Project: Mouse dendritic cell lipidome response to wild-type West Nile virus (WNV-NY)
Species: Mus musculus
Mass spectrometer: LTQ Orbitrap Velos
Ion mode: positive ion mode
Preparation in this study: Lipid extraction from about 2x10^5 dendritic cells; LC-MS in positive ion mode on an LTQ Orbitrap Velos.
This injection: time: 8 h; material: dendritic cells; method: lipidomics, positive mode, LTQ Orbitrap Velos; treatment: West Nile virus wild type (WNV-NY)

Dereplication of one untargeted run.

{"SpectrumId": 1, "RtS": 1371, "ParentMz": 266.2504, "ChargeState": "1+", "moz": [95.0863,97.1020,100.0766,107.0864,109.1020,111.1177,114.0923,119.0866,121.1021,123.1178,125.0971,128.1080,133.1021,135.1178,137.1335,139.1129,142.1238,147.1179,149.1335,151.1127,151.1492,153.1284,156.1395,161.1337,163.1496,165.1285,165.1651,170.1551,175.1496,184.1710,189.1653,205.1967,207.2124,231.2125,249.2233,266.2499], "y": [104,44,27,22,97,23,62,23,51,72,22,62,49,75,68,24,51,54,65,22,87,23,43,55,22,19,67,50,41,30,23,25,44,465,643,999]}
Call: The ion is C17H32NO+. Confidence 0.96.
Annotated peaks: 266.2499 C17H32NO+ precursor; 249.2233 C17H29O+ (NH3 lost); 231.2125 C17H27+ (H2O + NH3 lost); 207.2124 C15H27+ (C2H5NO lost); 184.1710 C11H22NO+ (C6H10 lost); 170.1551 C10H20NO+ (C7H12 lost); 165.1651 C12H21+; 156.1395 C9H18NO+; 151.1492 C11H19+; 149.1335 C11H17+; 142.1238 C8H16NO+; 137.1335 C10H17+; 135.1178 C10H15+; 133.1021 C10H13+; 128.1080 C7H14NO+; 123.1178 C9H15+; 121.1021 C9H13+; 114.0923 C6H12NO+; 109.1020 C8H13+; 100.0766 C5H10NO+; 97.1020 C7H13+; 95.0863 C7H11+

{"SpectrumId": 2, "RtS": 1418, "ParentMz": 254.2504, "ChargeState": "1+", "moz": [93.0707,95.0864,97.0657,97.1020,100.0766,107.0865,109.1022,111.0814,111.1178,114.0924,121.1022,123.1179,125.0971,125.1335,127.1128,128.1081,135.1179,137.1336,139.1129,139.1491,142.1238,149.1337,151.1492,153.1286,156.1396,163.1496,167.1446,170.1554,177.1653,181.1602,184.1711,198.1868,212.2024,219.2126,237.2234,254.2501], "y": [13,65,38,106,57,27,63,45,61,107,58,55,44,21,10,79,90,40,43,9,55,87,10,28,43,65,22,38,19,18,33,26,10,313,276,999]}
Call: Likely formula C16H31NO ([M+H]+, ion C16H32NO+). Confidence 0.91.
Annotated peaks: 254.2501 C16H32NO+ precursor; 237.2234 C16H29O+ (NH3 lost); 219.2126 C16H27+ (H2O + NH3 lost); 198.1868 C12H24NO+ (C4H8 lost); 184.1711 C11H22NO+ (C5H10 lost); 181.1602 C12H21O+ (C4H11N lost); 177.1653 C13H21+ (C3H11NO lost); 170.1554 C10H20NO+ (C6H12 lost); 167.1446 C11H19O+ (C5H13N lost); 156.1396 C9H18NO+ (C7H14 lost); 153.1286 C10H17O+; 142.1238 C8H16NO+; 139.1129 C9H15O+; 137.1336 C10H17+; 135.1179 C10H15+; 128.1081 C7H14NO+; 125.1335 C9H17+; 125.0971 C8H13O+; 123.1179 C9H15+; 121.1022 C9H13+; 114.0924 C6H12NO+; 111.1178 C8H15+; 111.0814 C7H11O+; 109.1022 C8H13+; 107.0865 C8H11+; 100.0766 C5H10NO+; 97.1020 C7H13+; 97.0657 C6H9O+; 95.0864 C7H11+; 93.0707 C7H9+

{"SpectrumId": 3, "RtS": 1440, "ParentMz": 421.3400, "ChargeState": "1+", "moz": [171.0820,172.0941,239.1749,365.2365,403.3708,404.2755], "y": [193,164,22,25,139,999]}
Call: Unassigned.

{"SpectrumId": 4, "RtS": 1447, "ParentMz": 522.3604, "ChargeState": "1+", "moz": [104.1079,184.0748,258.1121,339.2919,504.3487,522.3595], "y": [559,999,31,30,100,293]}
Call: Fragments are those of a lysophosphatidylcholine. Mass fits LPC 18:1, C26H52NO7P, as [M+H]+.
Annotated peaks: 522.3595 C26H53NO7P+ precursor; 504.3487 C26H51NO6P+ (H2O lost); 184.0748 C5H15NO4P+; 104.1079 C5H14NO+

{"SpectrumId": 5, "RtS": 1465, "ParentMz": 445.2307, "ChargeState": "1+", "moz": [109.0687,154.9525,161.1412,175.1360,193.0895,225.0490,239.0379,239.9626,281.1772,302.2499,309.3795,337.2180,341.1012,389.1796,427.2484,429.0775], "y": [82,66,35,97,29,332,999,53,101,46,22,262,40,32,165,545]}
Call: Not annotated.

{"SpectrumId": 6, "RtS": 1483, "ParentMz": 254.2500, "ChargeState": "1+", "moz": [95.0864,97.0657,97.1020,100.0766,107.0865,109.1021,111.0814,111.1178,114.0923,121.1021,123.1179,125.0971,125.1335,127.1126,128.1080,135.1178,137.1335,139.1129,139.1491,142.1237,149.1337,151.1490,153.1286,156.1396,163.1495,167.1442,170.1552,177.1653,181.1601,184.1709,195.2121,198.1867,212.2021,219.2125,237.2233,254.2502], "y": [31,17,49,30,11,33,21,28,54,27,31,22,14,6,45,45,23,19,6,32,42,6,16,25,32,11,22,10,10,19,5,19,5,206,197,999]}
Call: Likely formula C16H31NO ([M+H]+, ion C16H32NO+). Class: Fatty Acyls. Confidence 0.91.
Annotated peaks: 254.2502 C16H32NO+ precursor; 237.2233 C16H29O+ (NH3 lost); 219.2125 C16H27+ (H2O + NH3 lost); 198.1867 C12H24NO+ (C4H8 lost); 184.1709 C11H22NO+ (C5H10 lost); 181.1601 C12H21O+ (C4H11N lost); 177.1653 C13H21+ (C3H11NO lost); 170.1552 C10H20NO+ (C6H12 lost); 167.1442 C11H19O+ (C5H13N lost); 156.1396 C9H18NO+ (C7H14 lost); 153.1286 C10H17O+; 142.1237 C8H16NO+; 139.1129 C9H15O+; 137.1335 C10H17+; 135.1178 C10H15+; 128.1080 C7H14NO+; 125.1335 C9H17+; 125.0971 C8H13O+; 123.1179 C9H15+; 121.1021 C9H13+; 114.0923 C6H12NO+; 111.1178 C8H15+; 111.0814 C7H11O+; 109.1021 C8H13+; 107.0865 C8H11+; 100.0766 C5H10NO+; 97.1020 C7H13+; 97.0657 C6H9O+; 95.0864 C7H11+

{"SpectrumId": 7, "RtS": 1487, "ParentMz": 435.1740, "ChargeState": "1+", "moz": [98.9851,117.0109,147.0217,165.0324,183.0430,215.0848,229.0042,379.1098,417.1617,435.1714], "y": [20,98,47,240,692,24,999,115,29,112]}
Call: Likely formula C19H32O7P2 ([M+H]+, ion C19H33O7P2+). Class: Benzene and substituted derivatives. Confidence 0.94.
Ranked candidates for C19H32O7P2 [M+H]+: 0.20 CC(C)(C)c1ccc(OP2OCC(CO)(COP(O)O)CO2)c(C(C)(C)C)c1 (in silico); 0.80 not listed
Annotated peaks: 435.1714 C19H33O7P2+ precursor; 379.1098 C15H25O7P2+ (C4H8 lost); 229.0042 C5H11O6P2+; 165.0324 C5H10O4P+; 147.0217 C5H8O3P+

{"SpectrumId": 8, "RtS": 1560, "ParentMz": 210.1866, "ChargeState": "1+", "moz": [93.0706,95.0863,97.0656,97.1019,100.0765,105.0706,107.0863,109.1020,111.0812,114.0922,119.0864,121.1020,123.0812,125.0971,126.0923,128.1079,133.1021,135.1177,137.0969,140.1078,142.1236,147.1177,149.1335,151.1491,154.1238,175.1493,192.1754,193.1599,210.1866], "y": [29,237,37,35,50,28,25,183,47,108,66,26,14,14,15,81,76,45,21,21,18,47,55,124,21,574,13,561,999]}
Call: The ion is C13H24NO+. Confidence 0.99.
Annotated peaks: 210.1866 C13H24NO+ precursor; 193.1599 C13H21O+ (NH3 lost); 175.1493 C13H19+ (H2O + NH3 lost); 151.1491 C11H19+ (C2H5NO lost); 149.1335 C11H17+ (C2H7NO lost); 147.1177 C11H15+ (C2H9NO lost); 135.1177 C10H15+ (C3H9NO lost); 133.1021 C10H13+ (C3H11NO lost); 128.1079 C7H14NO+ (C6H10 lost); 121.1020 C9H13+ (C4H11NO lost); 114.0922 C6H12NO+ (C7H12 lost); 111.0812 C7H11O+ (C6H13N lost); 109.1020 C8H13+; 107.0863 C8H11+; 105.0706 C8H9+; 100.0765 C5H10NO+; 97.1019 C7H13+; 97.0656 C6H9O+; 95.0863 C7H11+; 93.0706 C7H9+

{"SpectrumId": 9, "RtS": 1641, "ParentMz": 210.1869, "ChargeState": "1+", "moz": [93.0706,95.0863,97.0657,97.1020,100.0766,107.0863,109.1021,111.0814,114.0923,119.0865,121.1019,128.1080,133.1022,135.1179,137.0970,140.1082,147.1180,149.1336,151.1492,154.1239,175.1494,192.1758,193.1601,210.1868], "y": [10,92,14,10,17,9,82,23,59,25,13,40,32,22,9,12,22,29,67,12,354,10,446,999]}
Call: The ion is C13H24NO+. Confidence 0.99.
Annotated peaks: 210.1868 C13H24NO+ precursor; 193.1601 C13H21O+ (NH3 lost); 175.1494 C13H19+ (H2O + NH3 lost); 151.1492 C11H19+ (C2H5NO lost); 149.1336 C11H17+ (C2H7NO lost); 147.1180 C11H15+ (C2H9NO lost); 135.1179 C10H15+ (C3H9NO lost); 133.1022 C10H13+ (C3H11NO lost); 128.1080 C7H14NO+ (C6H10 lost); 114.0923 C6H12NO+ (C7H12 lost); 111.0814 C7H11O+ (C6H13N lost); 109.1021 C8H13+; 95.0863 C7H11+

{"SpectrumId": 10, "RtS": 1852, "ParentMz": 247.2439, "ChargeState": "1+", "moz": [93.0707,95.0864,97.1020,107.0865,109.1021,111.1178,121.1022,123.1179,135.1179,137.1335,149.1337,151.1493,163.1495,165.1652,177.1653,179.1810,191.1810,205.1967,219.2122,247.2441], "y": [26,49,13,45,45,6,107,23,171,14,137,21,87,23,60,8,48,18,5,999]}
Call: The ion is C18H31+. Confidence 1.00.
Annotated peaks: 247.2441 C18H31+ precursor; 205.1967 C15H25+ (C3H6 lost); 191.1810 C14H23+ (C4H8 lost); 179.1810 C13H23+ (C5H8 lost); 177.1653 C13H21+ (C5H10 lost); 165.1652 C12H21+ (C6H10 lost); 163.1495 C12H19+ (C6H12 lost); 151.1493 C11H19+ (C7H12 lost); 149.1337 C11H17+ (C7H14 lost); 137.1335 C10H17+; 135.1179 C10H15+; 123.1179 C9H15+; 121.1022 C9H13+; 109.1021 C8H13+; 107.0865 C8H11+; 97.1020 C7H13+; 95.0864 C7H11+; 93.0707 C7H9+

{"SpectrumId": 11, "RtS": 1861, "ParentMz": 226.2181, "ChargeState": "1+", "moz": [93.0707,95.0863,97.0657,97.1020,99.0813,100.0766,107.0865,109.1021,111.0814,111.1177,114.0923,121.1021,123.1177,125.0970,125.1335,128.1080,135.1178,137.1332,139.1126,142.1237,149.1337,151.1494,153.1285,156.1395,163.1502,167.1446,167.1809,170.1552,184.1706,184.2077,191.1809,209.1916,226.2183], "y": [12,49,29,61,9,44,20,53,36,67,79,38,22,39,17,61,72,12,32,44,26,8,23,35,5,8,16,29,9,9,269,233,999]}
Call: The ion is C14H28NO+. Class: Fatty Acyls. Confidence 0.92.
Annotated peaks: 226.2183 C14H28NO+ precursor; 209.1916 C14H25O+ (NH3 lost); 191.1809 C14H23+ (H2O + NH3 lost); 170.1552 C10H20NO+ (C4H8 lost); 167.1809 C12H23+ (C2H5NO lost); 156.1395 C9H18NO+ (C5H10 lost); 153.1285 C10H17O+ (C4H11N lost); 149.1337 C11H17+ (C3H11NO lost); 142.1237 C8H16NO+ (C6H12 lost); 139.1126 C9H15O+ (C5H13N lost); 137.1332 C10H17+ (C4H11NO lost); 128.1080 C7H14NO+ (C7H14 lost); 125.1335 C9H17+; 125.0970 C8H13O+; 123.1177 C9H15+; 121.1021 C9H13+; 114.0923 C6H12NO+; 111.1177 C8H15+; 111.0814 C7H11O+; 109.1021 C8H13+; 107.0865 C8H11+; 100.0766 C5H10NO+; 97.1020 C7H13+; 97.0657 C6H9O+; 95.0863 C7H11+; 93.0707 C7H9+

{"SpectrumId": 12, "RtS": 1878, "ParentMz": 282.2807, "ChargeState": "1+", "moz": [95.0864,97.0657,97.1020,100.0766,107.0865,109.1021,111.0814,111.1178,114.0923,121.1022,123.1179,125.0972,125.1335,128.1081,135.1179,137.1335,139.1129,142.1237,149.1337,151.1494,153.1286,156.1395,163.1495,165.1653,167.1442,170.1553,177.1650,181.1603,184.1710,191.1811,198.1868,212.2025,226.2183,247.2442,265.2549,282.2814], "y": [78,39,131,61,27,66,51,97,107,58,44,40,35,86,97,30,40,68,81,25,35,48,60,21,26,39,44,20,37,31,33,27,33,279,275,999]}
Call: The ion is C18H36NO+. Class: Fatty Acyls. Confidence 1.00.
Annotated peaks: 282.2814 C18H36NO+ precursor; 265.2549 C18H33O+ (NH3 lost); 247.2442 C18H31+ (H2O + NH3 lost); 226.2183 C14H28NO+ (C4H8 lost); 212.2025 C13H26NO+ (C5H10 lost); 198.1868 C12H24NO+ (C6H12 lost); 184.1710 C11H22NO+ (C7H14 lost); 181.1603 C12H21O+; 170.1553 C10H20NO+; 167.1442 C11H19O+; 165.1653 C12H21+; 156.1395 C9H18NO+; 153.1286 C10H17O+; 151.1494 C11H19+; 149.1337 C11H17+; 142.1237 C8H16NO+; 139.1129 C9H15O+; 137.1335 C10H17+; 135.1179 C10H15+; 128.1081 C7H14NO+; 125.1335 C9H17+; 125.0972 C8H13O+; 123.1179 C9H15+; 121.1022 C9H13+; 114.0923 C6H12NO+; 111.1178 C8H15+; 111.0814 C7H11O+; 109.1021 C8H13+; 107.0865 C8H11+; 100.0766 C5H10NO+; 97.1020 C7H13+; 97.0657 C6H9O+; 95.0864 C7H11+

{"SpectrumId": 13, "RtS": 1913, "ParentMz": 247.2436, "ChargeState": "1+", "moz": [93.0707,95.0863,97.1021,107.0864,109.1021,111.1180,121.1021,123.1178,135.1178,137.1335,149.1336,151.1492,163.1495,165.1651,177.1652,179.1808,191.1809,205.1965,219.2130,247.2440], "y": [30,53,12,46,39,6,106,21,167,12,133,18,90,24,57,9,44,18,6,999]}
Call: The ion is C18H31+. Confidence 1.00.
Annotated peaks: 247.2440 C18H31+ precursor; 205.1965 C15H25+ (C3H6 lost); 191.1809 C14H23+ (C4H8 lost); 179.1808 C13H23+ (C5H8 lost); 177.1652 C13H21+ (C5H10 lost); 165.1651 C12H21+ (C6H10 lost); 163.1495 C12H19+ (C6H12 lost); 151.1492 C11H19+ (C7H12 lost); 149.1336 C11H17+ (C7H14 lost); 137.1335 C10H17+; 135.1178 C10H15+; 123.1178 C9H15+; 121.1021 C9H13+; 109.1021 C8H13+; 107.0864 C8H11+; 97.1021 C7H13+; 95.0863 C7H11+; 93.0707 C7H9+

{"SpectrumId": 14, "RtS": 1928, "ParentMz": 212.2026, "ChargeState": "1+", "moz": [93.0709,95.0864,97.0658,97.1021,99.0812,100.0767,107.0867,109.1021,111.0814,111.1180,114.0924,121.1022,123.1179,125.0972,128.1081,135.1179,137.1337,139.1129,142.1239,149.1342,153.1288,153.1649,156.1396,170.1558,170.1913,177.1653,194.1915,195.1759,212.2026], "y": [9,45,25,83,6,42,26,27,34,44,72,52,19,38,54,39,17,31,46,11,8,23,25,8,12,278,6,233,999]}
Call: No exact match. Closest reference: delta-Tridecalactone, CCCCCCCCC1CCCC(=O)O1 ([M+H]+ 213.1849), shifted by -0.9840 (+HN -O). So [M+H]+ of C13H25NO. Likely change: O replaced by NH (such as acid to amide). Treat the relationship as a lead only.
Annotated peaks: 212.2026 C13H26NO+ precursor; 195.1759 C13H23O+ (NH3 lost); 194.1915 C13H24N+ (H2O lost); 177.1653 C13H21+ (H2O + NH3 lost); 170.1558 C10H20NO+ (C3H6 lost); 156.1396 C9H18NO+ (C4H8 lost); 153.1288 C10H17O+ (C3H9N lost); 149.1342 C11H17+ (C2H9NO lost); 142.1239 C8H16NO+ (C5H10 lost); 139.1129 C9H15O+ (C4H11N lost); 137.1337 C10H17+ (C3H9NO lost); 135.1179 C10H15+ (C3H11NO lost); 128.1081 C7H14NO+ (C6H12 lost); 125.0972 C8H13O+ (C5H13N lost); 123.1179 C9H15+ (C4H11NO lost); 114.0924 C6H12NO+ (C7H14 lost); 111.1180 C8H15+; 109.1021 C8H13+; 107.0867 C8H11+; 100.0767 C5H10NO+; 99.0812 C6H11O+; 97.1021 C7H13+; 95.0864 C7H11+

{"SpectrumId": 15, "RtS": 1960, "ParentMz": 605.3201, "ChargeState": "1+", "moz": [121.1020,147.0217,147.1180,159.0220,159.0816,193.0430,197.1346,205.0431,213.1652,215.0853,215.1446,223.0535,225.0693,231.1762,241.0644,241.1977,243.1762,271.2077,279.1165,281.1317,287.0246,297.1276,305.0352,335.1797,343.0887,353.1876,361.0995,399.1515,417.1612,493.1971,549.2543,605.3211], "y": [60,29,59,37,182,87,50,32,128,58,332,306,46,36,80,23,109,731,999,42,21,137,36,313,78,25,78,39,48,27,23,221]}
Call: Level 2: Bis (2,4-di-tert-butylphenyl) pentaerythritol diphosphite | C33H50O6P2 | [M+H]+ | CC(C)(C)c1ccc(OP2OCC3(CO2)COP(Oc2ccc(C(C)(C)C)cc2C(C)(C)C)OC3)c(C(C)(C)C)c1.
Annotated peaks: 605.3211 C33H51O6P2+ precursor; 335.1797 C19H28O3P+; 279.1165 C15H20O3P+; 271.2077 C19H27O+; 243.1762 C17H23O+; 223.0535 C11H12O3P+; 215.1446 C15H19O+; 213.1652 C16H21+; 159.0816 C11H11O+

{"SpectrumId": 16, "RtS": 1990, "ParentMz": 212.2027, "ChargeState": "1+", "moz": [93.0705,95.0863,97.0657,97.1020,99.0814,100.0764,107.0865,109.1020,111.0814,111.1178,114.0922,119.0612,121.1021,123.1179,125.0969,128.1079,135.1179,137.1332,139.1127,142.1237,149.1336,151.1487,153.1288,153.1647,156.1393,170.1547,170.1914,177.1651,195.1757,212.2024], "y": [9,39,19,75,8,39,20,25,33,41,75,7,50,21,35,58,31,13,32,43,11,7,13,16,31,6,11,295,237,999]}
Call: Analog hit: delta-Tridecalactone | CCCCCCCCC1CCCC(=O)O1 | [M+H]+ | delta -0.9840 | +HN -O. Ion C13H26NO+, neutral C13H25NO. Likely change: O replaced by NH (such as acid to amide). Treat the relationship as a lead only.
Annotated peaks: 212.2024 C13H26NO+ precursor; 195.1757 C13H23O+ (NH3 lost); 177.1651 C13H21+ (H2O + NH3 lost); 170.1547 C10H20NO+ (C3H6 lost); 156.1393 C9H18NO+ (C4H8 lost); 153.1288 C10H17O+ (C3H9N lost); 151.1487 C11H19+ (C2H7NO lost); 149.1336 C11H17+ (C2H9NO lost); 142.1237 C8H16NO+ (C5H10 lost); 139.1127 C9H15O+ (C4H11N lost); 137.1332 C10H17+ (C3H9NO lost); 135.1179 C10H15+ (C3H11NO lost); 128.1079 C7H14NO+ (C6H12 lost); 125.0969 C8H13O+ (C5H13N lost); 123.1179 C9H15+ (C4H11NO lost); 114.0922 C6H12NO+ (C7H14 lost); 111.1178 C8H15+; 109.1020 C8H13+; 107.0865 C8H11+; 100.0764 C5H10NO+; 99.0814 C6H11O+; 97.1020 C7H13+; 95.0863 C7H11+

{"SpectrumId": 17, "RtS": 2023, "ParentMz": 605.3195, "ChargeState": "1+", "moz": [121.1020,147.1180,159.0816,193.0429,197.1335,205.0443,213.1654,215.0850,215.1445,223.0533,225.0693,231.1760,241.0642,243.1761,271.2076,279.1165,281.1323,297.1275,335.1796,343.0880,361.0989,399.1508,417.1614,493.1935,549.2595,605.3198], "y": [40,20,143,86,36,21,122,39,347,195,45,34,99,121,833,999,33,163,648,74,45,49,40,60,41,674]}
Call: [M+H]+ of Bis (2,4-di-tert-butylphenyl) pentaerythritol diphosphite (C33H50O6P2); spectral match. CC(C)(C)c1ccc(OP2OCC3(CO2)COP(Oc2ccc(C(C)(C)C)cc2C(C)(C)C)OC3)c(C(C)(C)C)c1.
Annotated peaks: 605.3198 C33H51O6P2+ precursor; 335.1796 C19H28O3P+; 279.1165 C15H20O3P+; 271.2076 C19H27O+; 243.1761 C17H23O+; 223.0533 C11H12O3P+; 215.1445 C15H19O+; 213.1654 C16H21+; 159.0816 C11H11O+

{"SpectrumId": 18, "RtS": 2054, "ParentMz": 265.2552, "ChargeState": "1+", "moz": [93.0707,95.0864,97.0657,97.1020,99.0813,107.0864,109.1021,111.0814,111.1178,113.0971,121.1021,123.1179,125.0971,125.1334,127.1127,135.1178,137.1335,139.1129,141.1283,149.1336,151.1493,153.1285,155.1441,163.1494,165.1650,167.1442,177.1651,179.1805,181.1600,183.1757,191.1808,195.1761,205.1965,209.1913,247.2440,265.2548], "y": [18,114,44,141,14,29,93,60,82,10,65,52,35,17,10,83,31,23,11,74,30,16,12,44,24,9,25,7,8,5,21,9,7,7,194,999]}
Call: The ion is C18H33O+. Confidence 1.00.
Annotated peaks: 265.2548 C18H33O+ precursor; 247.2440 C18H31+ (H2O lost); 195.1761 C13H23O+ (C5H10 lost); 191.1808 C14H23+ (C4H10O lost); 181.1600 C12H21O+ (C6H12 lost); 177.1651 C13H21+ (C5H12O lost); 167.1442 C11H19O+ (C7H14 lost); 165.1650 C12H21+; 163.1494 C12H19+; 155.1441 C10H19O+; 153.1285 C10H17O+; 151.1493 C11H19+; 149.1336 C11H17+; 141.1283 C9H17O+; 139.1129 C9H15O+; 137.1335 C10H17+; 135.1178 C10H15+; 127.1127 C8H15O+; 125.1334 C9H17+; 125.0971 C8H13O+; 123.1179 C9H15+; 121.1021 C9H13+; 113.0971 C7H13O+; 111.1178 C8H15+; 111.0814 C7H11O+; 109.1021 C8H13+; 107.0864 C8H11+; 99.0813 C6H11O+; 97.1020 C7H13+; 97.0657 C6H9O+; 95.0864 C7H11+; 93.0707 C7H9+
